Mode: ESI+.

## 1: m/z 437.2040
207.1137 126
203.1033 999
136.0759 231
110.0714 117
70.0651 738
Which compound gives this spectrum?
C20H29N4O7+; most likely C20H28N4O7 as [M+H]+. No structure assigned. Estimated probability 0.99. RT 1.9 min.
Fragment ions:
70.0651 C4H8N+
110.0714 C5H8N3+
136.0759 C8H10NO+
203.1033 C8H15N2O4+
207.1137 C11H15N2O2+
Candidates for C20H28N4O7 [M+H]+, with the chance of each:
CC(NC(=O)C(N)Cc1ccc(O)cc1)C(=O)N1CCCC1C(=O)NC(CO)C(=O)O (in silico) 0.10
CC(N)C(=O)NC(Cc1ccc(O)cc1)C(=O)N1CCCC1C(=O)NC(CO)C(=O)O (in silico) 0.06
not listed 0.84

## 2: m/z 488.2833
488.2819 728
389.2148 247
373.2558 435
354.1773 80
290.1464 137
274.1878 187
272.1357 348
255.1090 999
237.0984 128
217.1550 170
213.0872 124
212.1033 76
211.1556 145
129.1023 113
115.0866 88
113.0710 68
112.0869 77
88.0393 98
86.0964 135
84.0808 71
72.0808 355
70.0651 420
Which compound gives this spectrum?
C20H38N7O7+; most likely C20H37N7O7 as [M+H]+. No structure assigned. Estimated probability 1.00. RT 1.9 min.
Fragment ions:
70.0651 C4H8N+
72.0808 C4H10N+
84.0808 C5H10N+
86.0964 C5H12N+
88.0393 C3H6NO2+
112.0869 C5H10N3+
113.0710 C5H9N2O+
115.0866 C5H11N2O+
129.1023 C6H13N2O+
211.1556 C10H19N4O+
212.1033 C9H14N3O3+
213.0872 C9H13N2O4+
217.1550 C10H21N2O3+
237.0984 C10H13N4O3+
255.1090 C10H15N4O4+
272.1357 C10H18N5O4+
274.1878 C11H24N5O3+
290.1464 C10H20N5O5+ (C10H18N2O2 lost)
354.1773 C15H24N5O5+ (C5H14N2O2 lost)
373.2558 C16H33N6O4+ (C4H5NO3 lost)
389.2148 C15H29N6O6+ (C5H9NO lost)
488.2819 C20H38N7O7+ precursor
Candidates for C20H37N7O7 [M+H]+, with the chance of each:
CC(C)C(NC(=O)C(NC(=O)C(CCCNC(=N)N)NC(=O)C(N)CC(=O)O)C(C)C)C(=O)O (in silico) 0.10
not listed 0.90

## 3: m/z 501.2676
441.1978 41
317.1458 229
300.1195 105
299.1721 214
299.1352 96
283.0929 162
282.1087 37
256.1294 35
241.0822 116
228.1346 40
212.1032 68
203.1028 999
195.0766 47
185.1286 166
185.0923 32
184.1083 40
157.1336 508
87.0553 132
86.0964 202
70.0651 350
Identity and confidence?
C21H37N6O8+; most likely C21H36N6O8 as [M+H]+. No structure assigned. Class: Polypeptides. Estimated probability 0.99. RT 1.9 min.
Fragment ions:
70.0651 C4H8N+
86.0964 C5H12N+
87.0553 C3H7N2O+
157.1336 C8H17N2O+
184.1083 C8H14N3O2+
185.1286 C9H17N2O2+
195.0766 C9H11N2O3+
203.1028 C8H15N2O4+
212.1032 C9H14N3O3+
241.0822 C10H13N2O5+
283.0929 C12H15N2O6+
299.1352 C12H19N4O5+
299.1721 C13H23N4O4+
300.1195 C12H18N3O6+
317.1458 C12H21N4O6+ (C9H16N2O2 lost)
441.1978 C19H29N4O8+ (C2H8N2 lost)
Candidates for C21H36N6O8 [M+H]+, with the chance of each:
CC(C)CC(NC(=O)C(C)N)C(=O)NC(CC(N)=O)C(=O)N1CCCC1C(=O)NC(CO)C(=O)O (in silico) 0.16
CC(C)CC(NC(=O)C(C)N)C(=O)NC(CC(N)=O)C(=O)NC(CO)C(=O)N1CCCC1C(=O)O 0.03
not listed 0.81

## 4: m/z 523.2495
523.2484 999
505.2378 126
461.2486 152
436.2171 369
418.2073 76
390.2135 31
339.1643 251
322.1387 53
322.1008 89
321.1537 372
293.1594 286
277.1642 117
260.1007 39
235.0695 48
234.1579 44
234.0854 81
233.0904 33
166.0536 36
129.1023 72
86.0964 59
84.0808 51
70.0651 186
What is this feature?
C21H36N6NaO8+; most likely C21H36N6O8 as [M+Na]+. No structure assigned. Estimated probability 0.96. RT 1.9 min.
Fragment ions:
70.0651 C4H8N+
84.0808 C5H10N+
86.0964 C5H12N+
129.1023 C6H13N2O+
233.0904 C10H14N2NaO3+
234.0854 C9H13N3NaO3+
234.1579 C11H21N3NaO+
260.1007 C11H15N3NaO3+
322.1008 C12H17N3NaO6+
339.1643 C13H24N4NaO5+ (C8H12N2O3 lost)
436.2171 C18H31N5NaO6+ (C3H5NO2 lost)
461.2486 C20H34N6NaO5+ (CH2O3 lost)
505.2378 C21H34N6NaO7+ (H2O lost)
523.2484 C21H36N6NaO8+ precursor

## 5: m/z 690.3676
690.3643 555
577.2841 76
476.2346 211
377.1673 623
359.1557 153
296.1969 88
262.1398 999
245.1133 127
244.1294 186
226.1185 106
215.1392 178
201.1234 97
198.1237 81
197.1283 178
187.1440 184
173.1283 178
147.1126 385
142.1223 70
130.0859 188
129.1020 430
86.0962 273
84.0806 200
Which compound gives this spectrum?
C29H52N7O12+; most likely C29H51N7O12 as [M+H]+. No structure assigned. Estimated probability 0.96. RT 1.9 min.
Fragment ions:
84.0806 C5H10N+
86.0962 C5H12N+
129.1020 C6H13N2O+
130.0859 C6H12NO2+
142.1223 C8H16NO+
147.1126 C6H15N2O2+
173.1283 C8H17N2O2+
187.1440 C9H19N2O2+
197.1283 C10H17N2O2+
198.1237 C9H16N3O2+
201.1234 C9H17N2O3+
215.1392 C10H19N2O3+
226.1185 C10H16N3O3+
244.1294 C10H18N3O4+
245.1133 C10H17N2O5+
262.1398 C10H20N3O5+
296.1969 C15H26N3O3+
377.1673 C14H25N4O8+
476.2346 C19H34N5O9+
577.2841 C23H41N6O11+ (C6H11NO lost)
690.3643 C29H52N7O12+ precursor

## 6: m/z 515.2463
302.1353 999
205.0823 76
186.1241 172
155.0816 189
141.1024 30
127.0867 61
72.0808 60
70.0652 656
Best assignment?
C21H35N6O9+; most likely C21H34N6O9 as [M+H]+. No structure assigned. Estimated probability 1.00. RT 1.9 min.
Fragment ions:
70.0652 C4H8N+
72.0808 C4H10N+
127.0867 C6H11N2O+
155.0816 C7H11N2O2+
186.1241 C8H16N3O2+
205.0823 C7H13N2O5+
302.1353 C12H20N3O6+
Candidates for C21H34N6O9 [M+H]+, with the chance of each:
CC(C)C(NC(=O)C(N)CC(N)=O)C(=O)N1CCCC1C(=O)NCC(=O)NC(CCC(=O)O)C(=O)O (in silico) 0.21
not listed 0.79

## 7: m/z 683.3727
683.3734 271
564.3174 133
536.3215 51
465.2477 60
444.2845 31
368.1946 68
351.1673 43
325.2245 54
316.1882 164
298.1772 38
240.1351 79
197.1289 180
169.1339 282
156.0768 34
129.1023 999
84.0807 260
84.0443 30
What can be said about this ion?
C30H51N8O10+; most likely C30H50N8O10 as [M+H]+. No structure assigned. Estimated probability 0.91. RT 1.9 min.
Fragment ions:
84.0807 C5H10N+
129.1023 C6H13N2O+
169.1339 C9H17N2O+
197.1289 C10H17N2O2+
240.1351 C11H18N3O3+
316.1882 C15H22N7O+
325.2245 C16H29N4O3+
683.3734 C30H51N8O10+ precursor
Candidates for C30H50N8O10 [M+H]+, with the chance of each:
CC(C)C(NC(=O)C1CCCN1C(=O)C(CCCCN)NC(=O)C(CCC(N)=O)NC(=O)C1CCC(=O)N1)C(=O)NC(C(=O)O)C(C)O (in silico) 0.15
not listed 0.85

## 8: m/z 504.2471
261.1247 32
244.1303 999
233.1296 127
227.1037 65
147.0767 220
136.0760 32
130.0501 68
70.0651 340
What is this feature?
Ion formula C24H34N5O7+; adduct and structure open. Estimated probability 1.00. RT 1.9 min.
Fragment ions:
70.0651 C4H8N+
130.0501 C5H8NO3+
147.0767 C5H11N2O3+
227.1037 C10H15N2O4+

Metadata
Source: Escherichia coli
Instrument: Orbitrap ID-X
Method: Orbitrap ID-X LC-MS/MS
Extract: XAD resin
Medium: M20
Study: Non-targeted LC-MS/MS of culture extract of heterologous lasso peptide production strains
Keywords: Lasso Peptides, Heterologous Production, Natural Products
